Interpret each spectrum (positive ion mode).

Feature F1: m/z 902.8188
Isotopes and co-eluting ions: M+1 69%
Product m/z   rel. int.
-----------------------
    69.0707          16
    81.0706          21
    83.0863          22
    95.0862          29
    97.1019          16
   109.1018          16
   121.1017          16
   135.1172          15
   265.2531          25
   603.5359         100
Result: triacylglycerol; TG 54:3; C57H104O6; [M+NH4]+. RT = 669 s Collision energy 27.5.
Peak formulas, by exact mass: 69.0707 C5H9+; 81.0706 C6H9+; 83.0863 C6H11+; 95.0862 C7H11+; 97.1019 C7H13+; 109.1018 C8H13+; 265.2531 C18H33O+; 603.5359 C39H71O4+

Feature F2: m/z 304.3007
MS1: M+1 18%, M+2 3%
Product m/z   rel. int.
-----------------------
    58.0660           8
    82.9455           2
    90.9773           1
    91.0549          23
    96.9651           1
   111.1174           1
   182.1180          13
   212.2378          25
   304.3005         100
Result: Benzododecinium, CCCCCCCCCCCC[N+](C)(C)Cc1ccccc1 or a close isomer (C21H38N, [M]+). RT = 671 s Collision energy 27.5.
Ranked candidates for C21H38N [M]+: Benzododecinium, CCCCCCCCCCCC[N+](C)(C)Cc1ccccc1 99%; not listed 1%
Peak formulas, by exact mass: 58.0660 C3H8N+; 91.0549 C7H7+; 111.1174 C8H15+; 212.2378 C14H30N+ loss of C7H8; 304.3005 precursor

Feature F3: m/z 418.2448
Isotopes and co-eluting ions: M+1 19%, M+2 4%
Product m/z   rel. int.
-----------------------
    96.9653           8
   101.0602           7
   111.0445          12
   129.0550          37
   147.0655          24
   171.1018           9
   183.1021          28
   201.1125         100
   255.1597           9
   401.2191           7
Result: Ion formula C20H36NO8+; adduct and structure open. RT = 671 s Collision energy 27.5.
Peak formulas, by exact mass: 101.0602 C5H9O2+; 111.0445 C6H7O2+; 129.0550 C6H9O3+; 147.0655 C6H11O4+; 171.1018 C9H15O3+; 183.1021 C10H15O3+; 201.1125 C10H17O4+; 255.1597 C14H23O4+; 401.2191 C20H33O8+ loss of NH3

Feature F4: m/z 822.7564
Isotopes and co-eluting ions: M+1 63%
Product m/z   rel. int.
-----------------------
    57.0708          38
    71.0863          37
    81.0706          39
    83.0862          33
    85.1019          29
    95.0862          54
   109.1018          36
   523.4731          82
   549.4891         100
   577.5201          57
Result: triacylglycerol; TG 48:1; C51H96O6; [M+NH4]+. RT = 671 s Collision energy 27.5.
Peak formulas, by exact mass: 57.0708 C4H9+; 71.0863 C5H11+; 81.0706 C6H9+; 83.0862 C6H11+; 85.1019 C6H13+; 95.0862 C7H11+; 109.1018 C8H13+; 523.4731 C33H63O4+; 549.4891 C35H65O4+

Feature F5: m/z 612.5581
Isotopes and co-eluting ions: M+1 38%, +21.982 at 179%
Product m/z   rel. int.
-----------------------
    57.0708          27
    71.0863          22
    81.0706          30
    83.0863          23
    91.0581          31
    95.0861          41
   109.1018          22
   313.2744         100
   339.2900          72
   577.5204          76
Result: Head-group and chain ions give diacylglycerol: DG 16:0_18:1, C37H70O5, [M+NH4]+. RT = 672 s Collision energy 27.5.
Peak formulas, by exact mass: 57.0708 C4H9+; 71.0863 C5H11+; 81.0706 C6H9+; 83.0863 C6H11+; 95.0861 C7H11+; 109.1018 C8H13+; 313.2744 C19H37O3+; 339.2900 C21H39O3+; 577.5204 C37H69O4+ loss of H2O + NH3

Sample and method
Species: Homo sapiens
MS platform: Thermo Q Exactive Orbitrap
This injection: extract: hexane phase (neutral lipids); material: adipose tissue; clinical group: healthy; chromatography: Reversed phase; Thermo Accucore C18 (150 x 2.1mm,2.6um); sample source: Abdominal WAT
Data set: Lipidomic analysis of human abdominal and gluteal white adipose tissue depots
